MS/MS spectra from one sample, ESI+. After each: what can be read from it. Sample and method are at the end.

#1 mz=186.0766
186.0768 43 C8H12NO4+ (precursor)
168.1386 9
168.0659 18 C8H10NO3+ (H2O lost)
145.0695 8
144.0660 100 C6H10NO3+ (C2H2O lost)
139.0588 9
138.0554 86 C7H8NO2+ (CH4O2 lost)
127.0588 6
127.0395 16 C6H7O3+ (C2H5NO lost)
126.0555 80 C6H8NO2+ (C2H4O2 lost)
122.0607 6 C7H8NO+ (CH2O2 + H2O lost)
109.0291 15 C6H5O2+ (C2H7NO2 lost)
108.0449 7 C6H6NO+ (C2H6O3 lost)
99.0449 10 C5H7O2+ (C3H5NO2 lost)
98.0608 38 C5H8NO+ (C3H4O3 lost)
97.0292 21 C5H5O2+ (C3H7NO2 lost)
96.0452 35 C5H6NO+ (C3H6O3 lost)
88.0223 24
85.0293 9 C4H5O2+ (C4H7NO2 lost)
84.0452 18 C4H6NO+ (C4H6O3 lost)
83.0863 5 C6H11+ (C2HNO4 lost)
81.0343 29 C5H5O+ (C3H7NO3 lost)
80.0503 20 C5H6N+ (C3H6O4 lost)
72.0451 5 C3H6NO+ (C5H6O3 lost)
70.0661 9 C4H8N+ (C4H4O4 lost)
69.0344 17 C4H5O+ (C4H7NO3 lost)
68.0502 5 C4H6N+ (C4H6O4 lost)
60.0454 17 C2H6NO+ (C6H6O3 lost)
What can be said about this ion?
Composition C8H12NO4+; not identified further. Retention 0.5 min.

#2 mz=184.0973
184.0973 65 C9H14NO3+ (precursor)
167.0825 10
167.0705 22 C9H11O3+ (NH3 lost)
166.0866 6 C9H12NO2+ (H2O lost)
149.0716 7
149.0599 5 C9H9O2+ (H2O + NH3 lost)
140.0347 16 C6H6NO3+ (C3H8 lost)
139.0960 6
138.1028 7
138.0920 50 C8H12NO+ (CH2O2 lost)
127.0592 10
126.0555 100 C6H8NO2+ (C3H6O lost)
121.0766 6
121.0653 13 C8H9O+ (CH5NO2 lost)
120.0813 3
112.0403 5 C5H6NO2+ (C4H8O lost)
111.0812 3
107.0611 3
107.0499 5 C7H7O+ (C2H7NO2 lost)
104.1077 17
95.0611 3
95.0500 13 C6H7O+ (C3H7NO2 lost)
93.0706 4
84.9604 6
80.0503 31 C5H6N+ (C4H8O3 lost)
74.0245 14 C2H4NO2+ (C7H10O lost)
73.0293 24 C3H5O2+ (C6H9NO lost)
70.0660 4 C4H8N+ (C5H6O3 lost)
What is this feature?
Composition C9H14NO3+; not identified further. Retention 0.8 min.

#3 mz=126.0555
126.0555 83 C6H8NO2+ (precursor)
109.0763 1
109.0484 14
109.0291 4 C6H5O2+ (NH3 lost)
108.0451 100 C6H6NO+ (H2O lost)
99.0447 2
97.0293 2
85.0291 2
84.9604 3
84.0813 1
84.0451 1
81.0454 1
81.0343 5 C5H5O+ (CH3NO lost)
80.0503 4 C5H6N+ (CH2O2 lost)
71.0499 1
69.0344 7 C4H5O+ (C2H3NO lost)
55.0188 1
53.0395 2
Which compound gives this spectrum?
Composition C6H8NO2+; not identified further. Retention 0.8 min.

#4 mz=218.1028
218.1035 55 C9H16NO5+ (precursor)
200.1287 40
200.0911 33
182.0818 11 C9H12NO3+ (2 H2O lost)
172.0974 50 C8H14NO3+ (CH2O2 lost)
170.0818 14 C8H12NO3+ (CH4O2 lost)
158.0816 14 C7H12NO3+ (C2H4O2 lost)
155.0903 12
154.0868 100 C8H12NO2+ (CH2O2 + H2O lost)
148.0609 45 C5H10NO4+ (C4H6O lost)
140.0714 10 C7H10NO2+ (C2H6O3 lost)
130.0869 30 C6H12NO2+ (C3H4O3 lost)
130.0504 32 C5H8NO3+ (C4H8O2 lost)
126.0919 33 C7H12NO+ (C2H4O4 lost)
114.0555 8 C5H8NO2+ (C4H8O3 lost)
112.0764 18 C6H10NO+ (C3H6O4 lost)
108.0818 9 C7H10N+ (C2H6O5 lost)
102.0557 15 C4H8NO2+ (C5H8O3 lost)
88.0766 11 C4H10NO+ (C5H6O4 lost)
87.0449 13 C4H7O2+ (C5H9NO3 lost)
86.0608 9 C4H8NO+ (C5H8O4 lost)
85.0291 14 C4H5O2+ (C5H11NO3 lost)
84.0816 13 C5H10N+ (C4H6O5 lost)
84.0452 49 C4H6NO+ (C5H10O4 lost)
72.0816 12 C4H10N+ (C5H6O5 lost)
71.0499 17 C4H7O+ (C5H9NO4 lost)
70.0660 15 C4H8N+ (C5H8O5 lost)
69.0343 8 C4H5O+ (C5H11NO4 lost)
What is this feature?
Composition C9H16NO5+; not identified further. Likely class: Carboxylic acids and derivatives. Retention 0.8 min.

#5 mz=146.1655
146.1657 11 C7H20N3+ (precursor)
130.1428 2
129.1392 13 C7H17N2+ (NH3 lost)
113.1160 3
112.1127 25
84.0816 5
75.0925 7 C3H11N2+ (C4H9N lost)
73.0849 8
72.0816 100 C4H10N+ (C3H10N2 lost)
58.0661 6 C3H8N+ (C4H12N2 lost)
Best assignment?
C7H19N3, seen as [M+H]+. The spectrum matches spermidine, NCCCCNCCCN (MSI level 2). Belongs to Organic nitrogen compounds > Organonitrogen compounds. Retention 0.5 min.

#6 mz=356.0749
356.0753 16 C11H19NO10P+ (precursor)
338.3081 2
266.0428 9
258.0975 8
248.0322 23
206.0222 31 C6H9NO5P+ (C5H10O5 lost)
169.0691 6
168.0661 45 C8H10NO3+ (C3H9O7P lost)
163.0603 2
150.0554 16 C8H8NO2+
140.9944 5
138.0549 2
127.0589 7
127.0400 1
126.0555 100 C6H8NO2+
124.0396 3
122.0604 3
114.0560 1
109.0293 12 C6H5O2+
108.0450 23 C6H6NO+
98.9849 3
98.0608 22 C5H8NO+
96.0452 2
85.0291 1
84.0451 19 C4H6NO+
81.0342 8 C5H5O+
80.0503 7 C5H6N+
52.0315 1
What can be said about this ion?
Composition C11H19NO10P+; not identified further. Likely class: Organooxygen compounds. Retention 0.5 min.

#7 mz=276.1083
225.9984 3
210.2155 2
186.1919 2
186.0772 21 C8H12NO4+ (C3H6O3 lost)
180.8034 2
179.0113 5
168.0660 18 C8H10NO3+ (C3H8O4 lost)
144.0663 24 C6H10NO3+ (C5H8O4 lost)
140.9948 2
139.0588 3
138.0554 100 C7H8NO2+ (C4H10O5 lost)
127.0588 4
126.0555 48 C6H8NO2+ (C5H10O5 lost)
122.9849 3
109.0287 3
98.9849 5
98.0602 10 C5H8NO+ (C6H10O6 lost)
97.0288 4 C5H5O2+ (C6H13NO5 lost)
96.0451 12 C5H6NO+ (C6H12O6 lost)
87.1196 2
84.0814 4
84.0452 34 C4H6NO+ (C7H12O6 lost)
81.0341 16 C5H5O+ (C6H13NO6 lost)
Annotation?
Composition C11H18NO7+; not identified further. Retention 0.5 min.

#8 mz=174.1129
174.1130 76 C8H16NO3+ (precursor)
158.0817 2
157.1060 8
156.1024 68 C8H14NO2+ (H2O lost)
139.0955 5
138.0918 47 C8H12NO+ (2 H2O lost)
130.0870 9
128.1076 12
128.0712 10
116.0712 8 C5H10NO2+ (C3H6O lost)
115.0594 3
114.0556 38
112.0763 23
111.1002 3
110.0971 33 C7H12N+ (CH2O2 + H2O lost)
96.0817 3
89.0799 2
88.0765 47 C4H10NO+ (C4H6O2 lost)
88.0483 5
87.0448 100 C4H7O2+ (C4H9NO lost)
86.0608 36 C4H8NO+ (C4H8O2 lost)
84.0816 14
84.0451 5
82.0658 4
71.0499 4
70.0660 48 C4H8N+ (C4H8O3 lost)
69.0344 5 C4H5O+ (C4H11NO2 lost)
60.0566 4
What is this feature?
Level 3: related to the [M+H]+ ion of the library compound, CC(CO)NCCCC(=O)O, with +C (+12.0000 Da). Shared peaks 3, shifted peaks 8. So [M+H]+ of C8H15NO3. The link is tentative. Retention 0.8 min.

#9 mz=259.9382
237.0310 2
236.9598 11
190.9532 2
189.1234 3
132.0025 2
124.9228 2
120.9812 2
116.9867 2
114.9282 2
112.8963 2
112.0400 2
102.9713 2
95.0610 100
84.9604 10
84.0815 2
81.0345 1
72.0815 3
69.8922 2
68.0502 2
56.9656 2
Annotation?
Not annotated. Retention 0.6 min.

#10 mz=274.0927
274.0933 15 C11H16NO7+ (precursor)
257.0863 5
256.1287 5
256.0825 28 C11H14NO6+ (H2O lost)
239.0756 8
238.0716 55 C11H12NO5+ (2 H2O lost)
227.0744 3
226.0715 20 C10H12NO5+ (CH4O2 lost)
210.0764 3
192.0662 23 C10H10NO3+ (CH6O4 lost)
180.0659 4
164.0712 14 C9H10NO2+ (C2H6O5 lost)
154.0505 11 C7H8NO3+ (C4H8O4 lost)
146.0815 3
142.0504 21 C6H8NO3+ (C5H8O4 lost)
131.0541 6
130.0505 100 C5H8NO3+ (C6H8O4 lost)
127.0398 5 C6H7O3+ (C5H9NO4 lost)
126.0553 4
114.0556 18 C5H8NO2+ (C6H8O5 lost)
113.0716 3
109.0290 16 C6H5O2+ (C5H11NO5 lost)
99.0447 3
98.0325 5
97.0292 98 C5H5O2+ (C6H11NO5 lost)
84.0452 35 C4H6NO+ (C7H10O6 lost)
81.0342 5 C5H5O+ (C6H11NO6 lost)
70.0661 7 C4H8N+
Identity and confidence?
Composition C11H16NO7+; not identified further. Likely class: Carboxylic acids and derivatives. Retention 0.8 min.
Ranked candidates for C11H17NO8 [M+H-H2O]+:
  N-Fructosyl pyroglutamate, O=C(O)C1CCC(=O)N1CC1(O)OC(CO)C(O)C1O, p=0.12
  O=C(O)C1CCC(=O)N1CC1(O)OCC(O)C(O)C1O, p=0.07
  O=C(CN1C(=O)CCC1C(=O)O)C(O)C(O)C(O)CO, p=0.04
  something else, p=0.77

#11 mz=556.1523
556.1529 52 C20H30NO17+ (precursor)
380.1190 9
205.0906 9
204.0874 92 C8H14NO5+
187.0801 5
186.0769 64 C8H12NO4+
168.0661 19 C8H10NO3+
145.0693 4
144.0660 66 C6H10NO3+
141.0188 31 C6H5O4+
139.0590 6
138.0555 77 C7H8NO2+
131.0345 6 C5H7O4+
127.0590 8
127.0396 6 C6H7O3+
126.0556 100 C6H8NO2+
113.0239 5 C5H5O3+
109.0291 7 C6H5O2+
108.0450 6 C6H6NO+
98.0608 21 C5H8NO+
97.0293 11 C5H5O2+
96.0452 22 C5H6NO+
95.0136 9 C5H3O2+
85.0292 16 C4H5O2+
84.0452 59 C4H6NO+
73.0293 4 C3H5O2+
69.0344 4 C4H5O+
60.0454 20 C2H6NO+
Which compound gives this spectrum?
Composition C20H30NO17+; not identified further. Retention 0.4 min.

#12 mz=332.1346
332.1350 100 C14H22NO8+ (precursor)
315.1269 5
314.1242 26
267.1347 4
174.0484 3
173.0449 3
171.1135 1
171.0771 2
170.0818 11 C8H12NO3+ (C6H10O5 lost)
154.0866 3
153.0746 6
152.0711 75 C8H10NO2+ (C6H12O6 lost)
136.0762 12 C8H10NO+ (C6H12O7 lost)
134.0604 9 C8H8NO+ (C6H14O7 lost)
127.0394 3
126.0919 3
124.0764 10 C7H10NO+
123.0686 3
109.0846 7
108.0815 93 C7H10N+
106.0658 4 C7H8N+
97.0290 4 C5H5O2+
87.0449 3
85.0292 7 C4H5O2+
84.0815 7 C5H10N+
81.0343 3
70.0660 3
69.0343 5 C4H5O+
Best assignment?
Composition C14H22NO8+; not identified further. Likely class: Pyridines and derivatives. Retention 0.8 min.

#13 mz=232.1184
232.1185 100 C10H18NO5+ (precursor)
214.1415 6
214.1076 18
201.1243 9
196.0974 13 C10H14NO3+ (2 H2O lost)
186.1130 10 C9H16NO3+ (CH2O2 lost)
174.0766 3 C7H12NO4+ (C3H6O lost)
172.0969 6 C8H14NO3+ (C2H4O2 lost)
168.1024 18 C9H14NO2+ (CH2O2 + H2O lost)
150.0915 3 C9H12NO+ (CH6O4 lost)
140.0710 4 C7H10NO2+ (C3H8O3 lost)
130.0504 4 C5H8NO3+ (C5H10O2 lost)
128.0712 17 C6H10NO2+ (C4H8O3 lost)
116.0713 4 C5H10NO2+ (C5H8O3 lost)
114.0919 3 C6H12NO+ (C4H6O4 lost)
114.0553 3 C5H8NO2+ (C5H10O3 lost)
112.0763 18 C6H10NO+ (C4H8O4 lost)
111.0447 6 C6H7O2+ (C4H11NO3 lost)
110.0608 4 C6H8NO+ (C4H10O4 lost)
104.0710 6 C4H10NO2+ (C6H8O3 lost)
98.0606 10 C5H8NO+ (C5H10O4 lost)
87.0448 18 C4H7O2+ (C6H11NO3 lost)
86.0608 14 C4H8NO+ (C6H10O4 lost)
84.0816 11 C5H10N+ (C5H8O5 lost)
84.0452 8 C4H6NO+ (C6H12O4 lost)
72.0818 6 C4H10N+ (C6H8O5 lost)
70.0660 11 C4H8N+ (C6H10O5 lost)
69.0344 4 C4H5O+ (C6H13NO4 lost)
What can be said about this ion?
Composition C10H18NO5+; not identified further. Retention 0.8 min.

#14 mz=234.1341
234.1342 21 C10H20NO5+ (precursor)
217.1272 15
216.1237 100 C10H18NO4+ (H2O lost)
216.0894 21
198.1137 6 C10H16NO3+ (2 H2O lost)
188.0924 11 C8H14NO4+ (C2H6O lost)
170.0816 5 C8H12NO3+ (C2H8O2 lost)
143.0579 5
127.0397 6 C6H7O3+ (C4H13NO2 lost)
126.0556 7 C6H8NO2+ (C4H12O3 lost)
116.0713 5 C5H10NO2+ (C5H10O3 lost)
114.0919 5 C6H12NO+ (C4H8O4 lost)
114.0556 4
102.0557 12 C4H8NO2+ (C6H12O3 lost)
99.0448 4
98.0608 16 C5H8NO+ (C5H12O4 lost)
97.0292 12 C5H5O2+ (C5H15NO3 lost)
90.0557 9 C3H8NO2+ (C7H12O3 lost)
88.0765 8 C4H10NO+ (C6H10O4 lost)
87.0448 7 C4H7O2+ (C6H13NO3 lost)
86.0973 4
85.0292 7 C4H5O2+ (C6H15NO3 lost)
84.0815 30 C5H10N+ (C5H10O5 lost)
74.0608 5 C3H8NO+ (C7H12O4 lost)
72.0816 19 C4H10N+ (C6H10O5 lost)
70.0660 4 C4H8N+ (C6H12O5 lost)
69.0344 4
56.0505 4 C3H6N+ (C7H14O5 lost)
Annotation?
Composition C10H20NO5+; not identified further. Retention 0.8 min.

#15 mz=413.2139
413.2143 98 C16H33N2O10+ (precursor)
408.8567 7
395.2035 6
390.8910 11
390.8405 10
377.1928 6
372.8745 9
367.8946 5
352.8692 6
344.8781 10
326.8684 5
292.9177 6
274.9066 6
246.9113 9
234.1341 28 C10H20NO5+ (C6H13NO5 lost)
232.1188 5 C10H18NO5+ (C6H15NO5 lost)
228.9014 5
217.1272 11
216.1237 100 C10H18NO4+ (C6H15NO6 lost)
199.1172 5
198.1131 33 C10H16NO3+
154.0869 5 C8H12NO2+
144.1022 7 C7H14NO2+
114.0921 9 C6H12NO+
84.9604 6
84.0816 35 C5H10N+
72.0816 27 C4H10N+
70.0660 8 C4H8N+
Identity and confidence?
C16H33N2O10+; most likely C16H32N2O10 as [M+H]+. No structure assigned. Likely class: Organooxygen compounds. Retention 0.6 min.

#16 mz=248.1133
248.1138 100 C10H18NO6+ (precursor)
231.1065 6
230.1032 36 C10H16NO5+ (H2O lost)
212.0923 6 C10H14NO4+ (2 H2O lost)
194.0819 7 C10H12NO3+ (3 H2O lost)
188.0927 2 C8H14NO4+ (C2H4O2 lost)
182.0818 18 C9H12NO3+ (CH6O3 lost)
164.0710 5 C9H10NO2+ (CH8O4 lost)
146.0816 3 C6H12NO3+ (C4H6O3 lost)
144.0661 4 C6H10NO3+ (C4H8O3 lost)
128.0711 10 C6H10NO2+ (C4H8O4 lost)
127.0400 4 C6H7O3+ (C4H11NO3 lost)
126.0553 3 C6H8NO2+ (C4H10O4 lost)
116.0712 15 C5H10NO2+ (C5H8O4 lost)
110.0605 3 C6H8NO+ (C4H10O5 lost)
109.0290 3 C6H5O2+ (C4H13NO4 lost)
104.0713 6 C4H10NO2+ (C6H8O4 lost)
99.0640 3
98.0609 48 C5H8NO+ (C5H10O5 lost)
97.0292 21 C5H5O2+ (C5H13NO4 lost)
96.0451 3 C5H6NO+ (C5H12O5 lost)
87.0449 39 C4H7O2+ (C6H11NO4 lost)
86.0609 22 C4H8NO+ (C6H10O5 lost)
85.0291 3 C4H5O2+ (C6H13NO4 lost)
84.0450 2 C4H6NO+ (C6H12O5 lost)
81.0342 3 C5H5O+ (C5H13NO5 lost)
70.0660 7 C4H8N+ (C6H10O6 lost)
69.0343 7 C4H5O+ (C6H13NO5 lost)
Identity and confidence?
Composition C10H18NO6+; not identified further. Likely class: Carboxylic acids and derivatives. Retention 0.7 min.

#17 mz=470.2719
470.2726 100 C19H40N3O10+ (precursor)
452.2626 4 C19H38N3O9+ (H2O lost)
434.2517 3 C19H36N3O8+ (2 H2O lost)
308.2192 2 C13H30N3O5+ (C6H10O5 lost)
291.1921 6
234.1342 12 C10H20NO5+
232.1185 13 C10H18NO5+
217.1271 3
216.1238 27 C10H18NO4+
214.1085 2
204.1240 2
202.1088 3 C9H16NO4+
198.1131 8 C10H16NO3+
185.1294 2
176.0925 4 C7H14NO4+
144.1027 4 C7H14NO2+
142.0869 2
129.1393 8 C7H17N2+
114.0920 5 C6H12NO+
112.1127 25 C7H14N+
98.0972 12 C6H12N+
85.0849 3
85.0292 3 C4H5O2+
84.0816 56 C5H10N+
81.0342 3 C5H5O+
72.0816 9 C4H10N+
70.0660 7 C4H8N+
58.0659 2
Identity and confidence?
C19H40N3O10+; most likely C19H39N3O10 as [M+H]+. No structure assigned. Likely class: Organooxygen compounds. Retention 0.5 min.
Ranked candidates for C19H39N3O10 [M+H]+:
  O=C(CNCCCCNCCCNCC(=O)C(O)C(O)C(O)CO)C(O)C(O)C(O)CO, p=0.11
  NCCCNCCCCNCC(=O)C(O)C(OC1OC(CO)C(O)C(O)C1O)C(O)CO (in silico), p=0.03
  something else, p=0.86

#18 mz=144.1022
144.1024 100 C7H14NO2+ (precursor)
128.0824 1
127.0396 3
126.0557 1
109.0292 2
102.0557 1 C4H8NO2+ (C3H6 lost)
99.0448 7 C5H7O2+ (C2H7N lost)
99.0084 1
98.0970 1 C6H12N+ (CH2O2 lost)
98.0719 1
98.0608 4 C5H8NO+ (C2H6O lost)
97.0292 6
86.0608 6 C4H8NO+ (C3H6O lost)
85.0656 3 C5H9O+ (C2H5NO lost)
85.0292 16 C4H5O2+ (C3H9N lost)
84.9606 3
84.0814 6 C5H10N+ (C2H4O2 lost)
81.0342 2 C5H5O+ (C2H9NO lost)
73.0292 1 C3H5O2+ (C4H9N lost)
72.0816 1 C4H10N+ (C3H4O2 lost)
71.0498 2 C4H7O+ (C3H7NO lost)
70.0658 1 C4H8N+ (C3H6O2 lost)
69.0343 10 C4H5O+ (C3H9NO lost)
60.0816 1 C3H10N+ (C4H4O2 lost)
60.0566 1
58.0661 3 C3H8N+ (C4H6O2 lost)
57.0343 2 C3H5O+ (C4H9NO lost)
55.0187 1 C3H3O+ (C4H11NO lost)
What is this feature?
Composition C7H14NO2+; not identified further. Retention 0.7 min.

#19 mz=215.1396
215.1396 35 C10H19N2O3+ (precursor)
198.1271 7
198.1103 2
198.0769 2
197.0928 2
180.1026 2
180.0658 4
170.0813 2
162.0553 3
156.1023 20 C8H14NO2+ (C2H5NO lost)
156.0663 1
136.0762 2
134.0605 4
130.0977 2
128.0714 3
124.0403 3
120.0453 2
118.0653 1
106.0660 2
98.0607 2
87.0448 4 C4H7O2+ (C6H12N2O lost)
86.0608 2
84.0815 4
81.0343 1
80.0504 2
73.0848 4
72.0816 100 C4H10N+ (C6H9NO3 lost)
70.0660 15 C4H8N+ (C6H11NO3 lost)
What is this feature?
Composition C10H19N2O3+; not identified further. Retention 0.8 min.

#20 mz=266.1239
266.1243 24 C10H20NO7+ (precursor)
249.1169 16
248.1137 100 C10H18NO6+ (H2O lost)
231.1062 3
230.1031 20 C10H16NO5+ (2 H2O lost)
212.0923 5 C10H14NO4+ (3 H2O lost)
194.0817 7 C10H12NO3+ (H8O4 lost)
182.0818 14 C9H12NO3+ (CH8O4 lost)
164.0711 4
144.0667 3
128.0712 10 C6H10NO2+ (C4H10O5 lost)
127.0392 3
126.0554 2
116.0712 28 C5H10NO2+ (C5H10O5 lost)
109.0287 2
104.1072 3
104.0715 5 C4H10NO2+ (C6H10O5 lost)
98.0608 38 C5H8NO+ (C5H12O6 lost)
97.0293 12 C5H5O2+ (C5H15NO5 lost)
96.0448 2
87.0448 25 C4H7O2+ (C6H13NO5 lost)
86.0608 13 C4H8NO+ (C6H12O6 lost)
70.0660 3
69.0343 4 C4H5O+ (C6H15NO6 lost)
Annotation?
C10H20NO7+; most likely C10H19NO7 as [M+H]+. No structure assigned. Likely class: Carboxylic acids and derivatives. Retention 0.7 min.
Ranked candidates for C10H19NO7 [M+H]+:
  1-[(3-carboxypropyl)amino]-1-deoxy-fructofuranose, O=C(O)CCCNCC1(O)OC(CO)C(O)C1O, p=0.27
  O=C(O)CCCNCC1(O)OCC(O)C(O)C1O, p=0.09
  O=C(O)CCCNC1C(O)OC(CO)C(O)C1O, p=0.06
  O=C(O)CCCNCC(=O)C(O)C(O)C(O)CO, p=0.04
  O=C(O)CCCNCC1OC(O)(CO)C(O)C1O, p=0.03
  something else, p=0.51

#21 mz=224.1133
224.1135 18 C8H18NO6+ (precursor)
207.1066 14
206.1030 100 C8H16NO5+ (H2O lost)
189.0958 7
188.0924 51 C8H14NO4+ (2 H2O lost)
170.0815 6 C8H12NO3+ (3 H2O lost)
158.0818 17 C7H12NO3+ (CH6O3 lost)
140.0711 5 C7H10NO2+ (CH8O4 lost)
135.0923 4
128.0711 10 C6H10NO2+ (C2H8O4 lost)
127.0396 5 C6H7O3+ (C2H11NO3 lost)
126.0556 7 C6H8NO2+ (C2H10O4 lost)
116.0713 5 C5H10NO2+ (C3H8O4 lost)
104.0711 3 C4H10NO2+ (C4H8O4 lost)
103.0397 5 C4H7O3+ (C4H11NO3 lost)
100.0764 3 C5H10NO+ (C3H8O5 lost)
98.0608 7 C5H8NO+ (C3H10O5 lost)
97.0291 12 C5H5O2+ (C3H13NO4 lost)
87.0642 4
86.0970 2
86.0608 50 C4H8NO+ (C4H10O5 lost)
85.0292 4 C4H5O2+ (C4H13NO4 lost)
84.0816 4
75.0641 4
74.0609 60 C3H8NO+ (C5H10O5 lost)
72.0451 3 C3H6NO+ (C5H12O5 lost)
62.0610 11 C2H8NO+ (C6H10O5 lost)
56.0504 6
What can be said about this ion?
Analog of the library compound (CC(NC(C=O)C(O)C(O)C(O)CO)C(O)O); mass difference -30.0106, -CH2O. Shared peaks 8, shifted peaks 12. Likely C8H17NO6, observed as [M+H]+. Treat the relationship as a lead only. Retention 0.7 min.

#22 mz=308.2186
308.2188 100 C13H30N3O5+ (precursor)
290.2084 6 C13H28N3O4+ (H2O lost)
272.1981 4 C13H26N3O3+ (2 H2O lost)
239.1608 2
234.1341 16 C10H20NO5+ (C3H10N2 lost)
221.1502 3 C9H21N2O4+ (C4H9NO lost)
217.1267 4
216.1236 35 C10H18NO4+ (C3H12N2O lost)
204.1237 3 C9H18NO4+ (C4H12N2O lost)
203.1395 2
198.1132 7 C10H16NO3+ (C3H14N2O2 lost)
185.1290 5
176.0923 3 C7H14NO4+ (C6H16N2O lost)
158.0816 2
146.1655 3 C7H20N3+ (C6H10O5 lost)
144.1024 4 C7H14NO2+ (C6H16N2O3 lost)
130.1423 3
129.1392 36 C7H17N2+ (C6H13NO5 lost)
114.0920 5 C6H12NO+ (C7H18N2O4 lost)
113.1160 6
112.1127 64 C7H14N+ (C6H16N2O5 lost)
99.0922 2
98.0972 6 C6H12N+
85.0847 2
84.0815 39 C5H10N+
72.0816 26 C4H10N+
70.0660 5 C4H8N+
58.0660 7 C3H8N+
Best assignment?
C13H30N3O5+; most likely C13H29N3O5 as [M+H]+. No structure assigned. Likely class: Organooxygen compounds. Retention 0.5 min.

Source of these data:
Source: Cyrtopodium glutiniferum
Mass spectrometer: Q Exactive Plus
Study design: Extracts of the orchid Cyrtopodium glutiniferum from the Brazilian Atlantic Forest were profiled by LC-MS for bioprospecting of potentially therapeutic compounds. Runs come from two sample groups, each with three samples injected in triplicate.
Preparation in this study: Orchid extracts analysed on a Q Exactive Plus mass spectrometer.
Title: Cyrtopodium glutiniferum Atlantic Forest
